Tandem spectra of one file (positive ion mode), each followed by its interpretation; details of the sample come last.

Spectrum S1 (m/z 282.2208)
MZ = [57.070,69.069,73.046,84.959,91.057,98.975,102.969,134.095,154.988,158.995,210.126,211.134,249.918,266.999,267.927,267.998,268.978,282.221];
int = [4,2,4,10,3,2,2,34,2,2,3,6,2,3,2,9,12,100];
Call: The ion is C20H28N+. Likely class: Benzene and substituted derivatives. Elutes at 242 s.
Candidates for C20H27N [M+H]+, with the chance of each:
N-phenyl-4-(2,4,4-trimethylpentan-2-yl)aniline, CC(C)(C)CC(C)(C)c1ccc(Nc2ccccc2)cc1, p=0.14
DBDPA, CC(C)(C)c1ccc(Nc2ccc(C(C)(C)C)cc2)cc1, p=0.04
other, p=0.82
Annotated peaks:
57.070: C4H9+
69.069: C5H9+
134.095: C9H12N+
210.126: C15H16N+ (loss of C5H12)
211.134: C15H17N+•
282.221: precursor

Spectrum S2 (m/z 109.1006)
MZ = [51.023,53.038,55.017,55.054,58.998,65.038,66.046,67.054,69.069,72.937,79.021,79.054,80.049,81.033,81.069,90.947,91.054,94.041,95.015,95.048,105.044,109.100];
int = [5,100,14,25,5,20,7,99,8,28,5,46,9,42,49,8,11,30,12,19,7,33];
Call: The ion is C8H13+. Elutes at 243 s.
Annotated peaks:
51.023: C4H3+ (loss of C4H10)
53.038: C4H5+ (loss of C4H8)
55.054: C4H7+ (loss of C4H6)
65.038: C5H5+ (loss of C3H8)
67.054: C5H7+ (loss of C3H6)
69.069: C5H9+ (loss of C3H4)
79.054: C6H7+ (loss of C2H6)
81.069: C6H9+ (loss of C2H4)
109.100: precursor

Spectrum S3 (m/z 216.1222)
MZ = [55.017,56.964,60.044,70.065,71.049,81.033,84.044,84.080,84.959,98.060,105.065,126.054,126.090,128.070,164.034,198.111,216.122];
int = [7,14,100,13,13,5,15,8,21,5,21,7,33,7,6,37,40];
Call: The ion is C10H18NO4+. Elutes at 243 s.
Candidates, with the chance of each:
CCCC(=O)NC1COC(CO)C(O)C1O as [M+H-H2O]+, p=0.06
CC(C)C(=O)NC1COC2C(O)COC12 as [M+H]+, p=0.06
other, p=0.88
Annotated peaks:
55.017: C3H3O+
60.044: C2H6NO+
70.065: C4H8N+
71.049: C4H7O+
81.033: C5H5O+
84.044: C4H6NO+
84.080: C5H10N+
98.060: C5H8NO+
126.054: C6H8NO2+ (loss of C4H10O2)
126.090: C7H12NO+ (loss of C3H6O3)
128.070: C6H10NO2+ (loss of C4H8O2)
198.111: C10H16NO3+ (loss of H2O)
216.122: precursor

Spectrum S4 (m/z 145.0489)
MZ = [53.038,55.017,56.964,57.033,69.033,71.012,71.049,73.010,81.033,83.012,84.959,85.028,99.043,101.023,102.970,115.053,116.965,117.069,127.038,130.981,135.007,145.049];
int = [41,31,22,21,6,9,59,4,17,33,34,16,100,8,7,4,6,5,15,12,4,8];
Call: The ion is C6H9O4+. Elutes at 243 s.
Annotated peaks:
53.038: C4H5+ (loss of C2H4O4)
55.017: C3H3O+ (loss of C3H6O3)
57.033: C3H5O+ (loss of C3H4O3)
69.033: C4H5O+ (loss of C2H4O3)
71.012: C3H3O2+ (loss of C3H6O2)
71.049: C4H7O+ (loss of C2H2O3)
81.033: C5H5O+ (loss of CH2O2 + H2O)
83.012: C4H3O2+ (loss of C2H6O2)
85.028: C4H5O2+ (loss of C2H4O2)
99.043: C5H7O2+ (loss of CH2O2)
101.023: C4H5O3+ (loss of C2H4O)
127.038: C6H7O3+ (loss of H2O)
145.049: precursor

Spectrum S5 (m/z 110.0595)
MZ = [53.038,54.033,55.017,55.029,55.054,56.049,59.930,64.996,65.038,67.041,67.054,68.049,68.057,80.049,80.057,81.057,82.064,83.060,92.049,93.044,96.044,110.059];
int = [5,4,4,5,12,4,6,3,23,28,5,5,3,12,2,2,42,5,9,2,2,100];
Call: The ion is C6H8NO+. Possibly formed in the source. Elutes at 244 s.
Annotated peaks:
53.038: C4H5+ (loss of C2H3NO)
54.033: C3H4N+ (loss of C3H4O)
55.017: C3H3O+ (loss of C3H5N)
55.054: C4H7+ (loss of C2HNO)
56.049: C3H6N+ (loss of C3H2O)
65.038: C5H5+ (loss of CH3NO)
67.054: C5H7+ (loss of HNCO)
68.049: C4H6N+ (loss of C2H2O)
80.049: C5H6N+ (loss of CH2O)
82.064: C5H8N+ (loss of CO)
92.049: C6H6N+ (loss of H2O)
96.044: C5H6NO+ (loss of CH2)
110.059: precursor

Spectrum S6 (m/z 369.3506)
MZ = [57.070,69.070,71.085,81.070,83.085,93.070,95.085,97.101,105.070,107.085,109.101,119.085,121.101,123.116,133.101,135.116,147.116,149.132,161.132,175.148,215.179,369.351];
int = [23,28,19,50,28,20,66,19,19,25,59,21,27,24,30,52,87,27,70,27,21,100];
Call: The ion is C27H45+. Elutes at 244 s.
Candidates, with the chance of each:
Cholestan-3-One, CC(C)CCCC(C)C1CCC2C3CCC4CC(=O)CCC4(C)C3CCC12C as [M+H-H2O]+, p=0.18
5-beta-cholestan-3-beta,6-beta-diol, CC(C)CCCC(C)C1CCC2C3CC(O)C4CC(O)CCC4(C)C3CCC12C as [M+H-2H2O]+, p=0.07
5beta-cholestane-3alpha,7alpha-diol, CC(C)CCCC(C)C1CCC2C3C(O)CC4CC(O)CCC4(C)C3CCC12C as [M+H-2H2O]+, p=0.06
5alpha-Hydroxycholesterol, CC(C)CCCC(C)C1CCC2C3CCC4(O)CC(O)CCC4(C)C3CCC12C as [M+H-2H2O]+, p=0.06
CC(C)CCCC(C)C1CCC2C3CCC4CC(O)CC(O)C4(C)C3CCC12C as [M+H-2H2O]+, p=0.05
other, p=0.58
Annotated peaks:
57.070: C4H9+
69.070: C5H9+
71.085: C5H11+
81.070: C6H9+
83.085: C6H11+
93.070: C7H9+
95.085: C7H11+
97.101: C7H13+
105.070: C8H9+
107.085: C8H11+
109.101: C8H13+
119.085: C9H11+
121.101: C9H13+
123.116: C9H15+
133.101: C10H13+
135.116: C10H15+
147.116: C11H15+
149.132: C11H17+
161.132: C12H17+
175.148: C13H19+
215.179: C16H23+
369.351: precursor

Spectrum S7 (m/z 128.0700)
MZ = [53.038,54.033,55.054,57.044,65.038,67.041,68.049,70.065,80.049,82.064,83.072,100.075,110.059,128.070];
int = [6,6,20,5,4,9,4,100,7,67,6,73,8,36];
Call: The ion is C6H10NO2+. Elutes at 245 s.
Annotated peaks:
53.038: C4H5+ (loss of C2H5NO2)
54.033: C3H4N+ (loss of C3H6O2)
55.054: C4H7+ (loss of C2H3NO2)
65.038: C5H5+ (loss of CH5NO2)
68.049: C4H6N+ (loss of C2H4O2)
70.065: C4H8N+ (loss of C2H2O2)
80.049: C5H6N+ (loss of CH4O2)
82.064: C5H8N+ (loss of CH2O2)
100.075: C5H10NO+ (loss of CO)
110.059: C6H8NO+ (loss of H2O)
128.070: precursor

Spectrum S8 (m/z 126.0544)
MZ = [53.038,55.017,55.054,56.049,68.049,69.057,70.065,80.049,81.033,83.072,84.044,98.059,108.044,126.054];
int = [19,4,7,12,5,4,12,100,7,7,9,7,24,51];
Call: The ion is C6H8NO2+. Elutes at 246 s.
Annotated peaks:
53.038: C4H5+ (loss of C2H3NO2)
55.017: C3H3O+ (loss of C3H5NO)
55.054: C4H7+ (loss of C2HNO2)
56.049: C3H6N+ (loss of C3H2O2)
68.049: C4H6N+ (loss of C2H2O2)
70.065: C4H8N+ (loss of C2O2)
80.049: C5H6N+ (loss of CH2O2)
81.033: C5H5O+ (loss of CH3NO)
84.044: C4H6NO+ (loss of C2H2O)
98.059: C5H8NO+ (loss of CO)
108.044: C6H6NO+ (loss of H2O)
126.054: precursor

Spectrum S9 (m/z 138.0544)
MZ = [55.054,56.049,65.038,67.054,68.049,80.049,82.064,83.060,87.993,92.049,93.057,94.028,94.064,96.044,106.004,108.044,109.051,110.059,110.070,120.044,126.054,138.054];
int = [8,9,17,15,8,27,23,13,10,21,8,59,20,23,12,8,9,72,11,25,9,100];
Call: The ion is C7H8NO2+. Elutes at 246 s.
Annotated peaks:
55.054: C4H7+ (loss of C3HNO2)
56.049: C3H6N+ (loss of C4H2O2)
65.038: C5H5+ (loss of C2H3NO2)
67.054: C5H7+ (loss of C2HNO2)
68.049: C4H6N+ (loss of C3H2O2)
80.049: C5H6N+ (loss of C2H2O2)
82.064: C5H8N+ (loss of C2O2)
92.049: C6H6N+ (loss of CH2O2)
93.057: C6H7N+•
94.028: C5H4NO+ (loss of C2H4O)
94.064: C6H8N+ (loss of CO2)
96.044: C5H6NO+ (loss of C2H2O)
108.044: C6H6NO+ (loss of CH2O)
109.051: C6H7NO+•
110.059: C6H8NO+ (loss of CO)
120.044: C7H6NO+ (loss of H2O)
138.054: precursor

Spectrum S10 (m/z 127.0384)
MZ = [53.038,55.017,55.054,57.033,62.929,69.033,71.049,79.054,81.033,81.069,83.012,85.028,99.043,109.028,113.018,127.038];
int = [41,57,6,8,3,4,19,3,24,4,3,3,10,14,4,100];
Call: The ion is C6H7O3+. Elutes at 246 s.
Annotated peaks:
53.038: C4H5+ (loss of C2H2O3)
55.017: C3H3O+ (loss of C3H4O2)
55.054: C4H7+ (loss of C2O3)
57.033: C3H5O+ (loss of C3H2O2)
69.033: C4H5O+ (loss of C2H2O2)
71.049: C4H7O+ (loss of C2O2)
81.033: C5H5O+ (loss of CH2O2)
83.012: C4H3O2+ (loss of C2H4O)
85.028: C4H5O2+ (loss of C2H2O)
99.043: C5H7O2+ (loss of CO)
109.028: C6H5O2+ (loss of H2O)
127.038: precursor

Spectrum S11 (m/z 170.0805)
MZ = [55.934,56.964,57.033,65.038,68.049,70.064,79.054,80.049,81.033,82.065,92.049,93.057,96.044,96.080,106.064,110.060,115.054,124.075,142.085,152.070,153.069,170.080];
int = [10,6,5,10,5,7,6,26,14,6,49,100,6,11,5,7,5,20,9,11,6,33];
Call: C8H12NO3+; most likely C8H11NO3 as [M+H]+. No structure assigned. Elutes at 247 s.
Candidates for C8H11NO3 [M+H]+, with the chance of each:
pyridoxine, Cc1ncc(CO)c(CO)c1O, p=0.12
2-hydroxy-1-[1-(2-hydroxyethyl)pyrrol-2-yl]ethanone, O=C(CO)c1cccn1CCO, p=0.06
7-(hydroxymethyl)-2,3-dihydro-1H-pyrrolizine-1,2-diol, OCc1ccn2c1C(O)C(O)C2, p=0.04
other, p=0.78
Annotated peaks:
57.033: C3H5O+
65.038: C5H5+
68.049: C4H6N+
70.064: C4H8N+
79.054: C6H7+ (loss of C2H5NO3)
80.049: C5H6N+ (loss of C3H6O3)
81.033: C5H5O+ (loss of C3H7NO2)
82.065: C5H8N+ (loss of C3H4O3)
92.049: C6H6N+ (loss of C2H6O3)
93.057: C6H7N+•
96.044: C5H6NO+ (loss of C3H6O2)
96.080: C6H10N+ (loss of C2H2O3)
106.064: C7H8N+ (loss of CH2O2 + H2O)
110.060: C6H8NO+ (loss of C2H4O2)
124.075: C7H10NO+ (loss of CH2O2)
142.085: C7H12NO2+ (loss of CO)
152.070: C8H10NO2+ (loss of H2O)
170.080: precursor

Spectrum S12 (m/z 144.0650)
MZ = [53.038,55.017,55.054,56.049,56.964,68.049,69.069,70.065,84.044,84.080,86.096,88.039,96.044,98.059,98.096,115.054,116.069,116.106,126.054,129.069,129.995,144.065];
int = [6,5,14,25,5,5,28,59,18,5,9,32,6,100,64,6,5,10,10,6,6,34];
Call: The ion is C6H10NO3+. Elutes at 247 s.
Annotated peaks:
53.038: C4H5+ (loss of C2H5NO3)
55.017: C3H3O+ (loss of C3H7NO2)
55.054: C4H7+ (loss of C2H3NO3)
56.049: C3H6N+ (loss of C3H4O3)
68.049: C4H6N+ (loss of C2H4O3)
69.069: C5H9+ (loss of CHNO3)
70.065: C4H8N+ (loss of C2H2O3)
84.044: C4H6NO+ (loss of C2H4O2)
88.039: C3H6NO2+ (loss of C3H4O)
96.044: C5H6NO+ (loss of CH4O2)
98.059: C5H8NO+ (loss of CH2O2)
116.069: C5H10NO2+ (loss of CO)
126.054: C6H8NO2+ (loss of H2O)
144.065: precursor

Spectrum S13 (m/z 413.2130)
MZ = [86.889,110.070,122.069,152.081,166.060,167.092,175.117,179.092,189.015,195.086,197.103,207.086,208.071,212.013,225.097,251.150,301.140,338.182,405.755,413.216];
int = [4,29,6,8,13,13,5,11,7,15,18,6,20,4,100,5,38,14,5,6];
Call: C17H29N6O6+; most likely C17H28N6O6 as [M+H]+. No structure assigned. Elutes at 248 s.
Candidates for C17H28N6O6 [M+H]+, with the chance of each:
CC(C)CC(NC(=O)C(Cc1cnc[nH]1)NC(=O)C(N)CO)C(=O)NCC(=O)O (in silico), p=0.06
CCC(C)C(NC(=O)C(Cc1cnc[nH]1)NC(=O)C(N)CO)C(=O)NCC(=O)O (in silico), p=0.05
other, p=0.89
Annotated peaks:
110.070: C5H8N3+
152.081: C7H10N3O+
166.060: C7H8N3O2+
167.092: C7H11N4O+
175.117: C6H15N4O2+
179.092: C8H11N4O+
195.086: C8H11N4O2+
197.103: C8H13N4O2+
208.071: C9H10N3O3+
225.097: C9H13N4O3+
301.140: C16H19N3O3+•
413.216: precursor

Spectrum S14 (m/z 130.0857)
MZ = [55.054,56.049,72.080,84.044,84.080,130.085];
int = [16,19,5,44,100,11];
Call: The ion is C6H12NO2+. Elutes at 248 s.
Annotated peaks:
55.054: C4H7+ (loss of C2H5NO2)
56.049: C3H6N+ (loss of C3H6O2)
72.080: C4H10N+ (loss of C2H2O2)
84.044: C4H6NO+ (loss of C2H6O)
84.080: C5H10N+ (loss of CH2O2)
130.085: precursor

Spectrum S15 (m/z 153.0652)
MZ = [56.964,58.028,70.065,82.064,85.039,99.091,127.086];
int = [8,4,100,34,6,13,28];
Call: The ion is C7H9N2O2+. Elutes at 249 s.
Annotated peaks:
58.028: C2H4NO+ (loss of C5H5NO)
70.065: C4H8N+ (loss of C3HNO2)
82.064: C5H8N+ (loss of C2HNO2)
85.039: C3H5N2O+ (loss of C4H4O)

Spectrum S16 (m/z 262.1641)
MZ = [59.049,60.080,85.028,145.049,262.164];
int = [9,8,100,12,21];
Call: CAR 5:0;O, C12H23NO5, [M+H]+; acylcarnitine by its class-specific fragments. Only the carbons, unsaturation and extra oxygens of the chain are known. Elutes at 249 s.
Annotated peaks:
59.049: C3H7O+
60.080: C3H10N+
85.028: C4H5O2+
145.049: C6H9O4+
262.164: precursor

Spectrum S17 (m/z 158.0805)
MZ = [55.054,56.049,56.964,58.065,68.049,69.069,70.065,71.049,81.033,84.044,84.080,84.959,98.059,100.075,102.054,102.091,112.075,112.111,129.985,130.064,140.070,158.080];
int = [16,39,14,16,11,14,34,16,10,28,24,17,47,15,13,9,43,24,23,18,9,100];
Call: C7H12NO3+; most likely C7H11NO3 as [M+H]+. No structure assigned. Elutes at 249 s.
Annotated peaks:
55.054: C4H7+
56.049: C3H6N+
58.065: C3H8N+
68.049: C4H6N+ (loss of C3H6O3)
69.069: C5H9+ (loss of C2H3NO3)
70.065: C4H8N+ (loss of C3H4O3)
71.049: C4H7O+ (loss of C3H5NO2)
81.033: C5H5O+ (loss of C2H7NO2)
84.044: C4H6NO+ (loss of C3H6O2)
84.080: C5H10N+ (loss of C2H2O3)
98.059: C5H8NO+ (loss of C2H4O2)
100.075: C5H10NO+ (loss of C2H2O2)
102.054: C4H8NO2+ (loss of C3H4O)
102.091: C5H12NO+ (loss of C2O2)
112.075: C6H10NO+ (loss of CH2O2)
140.070: C7H10NO2+ (loss of H2O)
158.080: precursor

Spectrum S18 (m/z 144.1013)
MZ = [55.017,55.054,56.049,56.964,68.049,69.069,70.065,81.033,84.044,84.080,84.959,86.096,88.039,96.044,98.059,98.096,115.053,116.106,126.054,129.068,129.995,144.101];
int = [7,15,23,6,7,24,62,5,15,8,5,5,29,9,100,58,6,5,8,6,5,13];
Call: The ion is C7H14NO2+. Elutes at 250 s.
Annotated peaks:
55.017: C3H3O+ (loss of C4H11NO)
55.054: C4H7+ (loss of C3H7NO2)
56.049: C3H6N+ (loss of C4H8O2)
68.049: C4H6N+ (loss of C3H8O2)
69.069: C5H9+ (loss of C2H5NO2)
70.065: C4H8N+ (loss of C3H6O2)
81.033: C5H5O+ (loss of C2H9NO)
84.044: C4H6NO+ (loss of C3H8O)
84.080: C5H10N+ (loss of C2H4O2)
86.096: C5H12N+ (loss of C2H2O2)
88.039: C3H6NO2+ (loss of C4H8)
96.044: C5H6NO+ (loss of C2H8O)
98.059: C5H8NO+ (loss of C2H6O)
98.096: C6H12N+ (loss of CH2O2)
116.106: C6H14NO+ (loss of CO)
144.101: precursor

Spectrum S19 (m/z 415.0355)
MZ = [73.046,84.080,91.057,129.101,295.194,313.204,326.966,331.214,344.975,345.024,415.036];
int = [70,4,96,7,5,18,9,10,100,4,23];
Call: Unknown. Elutes at 251 s.

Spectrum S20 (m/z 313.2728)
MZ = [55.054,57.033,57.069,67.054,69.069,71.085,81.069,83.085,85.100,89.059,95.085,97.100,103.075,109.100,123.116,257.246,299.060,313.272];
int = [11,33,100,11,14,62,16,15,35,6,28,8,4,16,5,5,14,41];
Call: Lipid MG 16:0 (C19H38O4, [M+H-H2O]+); chains and positions are not fixed. Elutes at 251 s.
Annotated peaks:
55.054: C4H7+
57.033: C3H5O+
57.069: C4H9+
67.054: C5H7+
69.069: C5H9+
71.085: C5H11+
81.069: C6H9+
83.085: C6H11+
85.100: C6H13+
95.085: C7H11+
97.100: C7H13+
103.075: C5H11O2+
109.100: C8H13+
123.116: C9H15+
257.246: C16H33O2+ (loss of C3H4O)
313.272: precursor

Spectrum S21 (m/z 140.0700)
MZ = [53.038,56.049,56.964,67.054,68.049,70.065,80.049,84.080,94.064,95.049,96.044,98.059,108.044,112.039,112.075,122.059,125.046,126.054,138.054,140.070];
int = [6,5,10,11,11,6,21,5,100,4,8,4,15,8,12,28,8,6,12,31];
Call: The ion is C7H10NO2+. Elutes at 252 s.
Annotated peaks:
53.038: C4H5+ (loss of C3H5NO2)
56.049: C3H6N+ (loss of C4H4O2)
67.054: C5H7+ (loss of C2H3NO2)
68.049: C4H6N+ (loss of C3H4O2)
70.065: C4H8N+ (loss of C3H2O2)
80.049: C5H6N+ (loss of C2H4O2)
84.080: C5H10N+ (loss of C2O2)
94.064: C6H8N+ (loss of CH2O2)
95.049: C6H7O+ (loss of CH3NO)
96.044: C5H6NO+ (loss of C2H4O)
98.059: C5H8NO+ (loss of C2H2O)
108.044: C6H6NO+ (loss of CH4O)
112.039: C5H6NO2+ (loss of C2H4)
112.075: C6H10NO+ (loss of CO)
122.059: C7H8NO+ (loss of H2O)
126.054: C6H8NO2+ (loss of CH2)
140.070: precursor

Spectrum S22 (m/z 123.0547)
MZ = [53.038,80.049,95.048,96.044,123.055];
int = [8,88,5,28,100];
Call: Putatively Nicotinamide (C6H6N2O, [M+H]+): NC(=O)c1cccnc1 Could also be Isonicotinamide (NC(=O)c1ccncc1). Elutes at 252 s.
Annotated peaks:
53.038: C4H5+ (loss of C2H2N2O)
80.049: C5H6N+ (loss of HNCO)
96.044: C5H6NO+ (loss of HCN)
123.055: precursor

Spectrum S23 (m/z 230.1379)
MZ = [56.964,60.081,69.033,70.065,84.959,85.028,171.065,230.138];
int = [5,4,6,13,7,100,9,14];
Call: Fragments are those of a acylcarnitine. Mass fits CAR 4:1, C11H19NO4, as [M+H]+. Elutes at 252 s.
Annotated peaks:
60.081: C3H10N+
69.033: C4H5O+
70.065: C4H8N+
85.028: C4H5O2+
171.065: C8H11O4+ (loss of C3H9N)
230.138: precursor

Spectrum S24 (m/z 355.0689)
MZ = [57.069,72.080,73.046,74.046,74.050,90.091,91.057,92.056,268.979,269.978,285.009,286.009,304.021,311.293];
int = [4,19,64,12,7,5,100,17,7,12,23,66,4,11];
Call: No annotation. Elutes at 253 s.

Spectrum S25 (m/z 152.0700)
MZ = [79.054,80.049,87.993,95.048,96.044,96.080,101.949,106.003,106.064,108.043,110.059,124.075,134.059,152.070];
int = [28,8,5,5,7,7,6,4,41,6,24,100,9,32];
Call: The ion is C8H10NO2+. Elutes at 253 s.
Annotated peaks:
79.054: C6H7+ (loss of C2H3NO2)
80.049: C5H6N+ (loss of C3H4O2)
95.048: C6H7O+ (loss of C2H3NO)
96.044: C5H6NO+ (loss of C3H4O)
96.080: C6H10N+ (loss of C2O2)
106.064: C7H8N+ (loss of CH2O2)
108.043: C6H6NO+ (loss of C2H4O)
110.059: C6H8NO+ (loss of C2H2O)
124.075: C7H10NO+ (loss of CO)
134.059: C8H8NO+ (loss of H2O)
152.070: precursor

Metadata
Organism: Homo sapiens
MS platform: Orbitrap Fusion Lumos
Run details: method: C18 HSS T3, positive mode; extract: cold ethanol protein precipitation; group: suite 3 material C; material: plasma (NIST RM 8231 suite)
Dataset: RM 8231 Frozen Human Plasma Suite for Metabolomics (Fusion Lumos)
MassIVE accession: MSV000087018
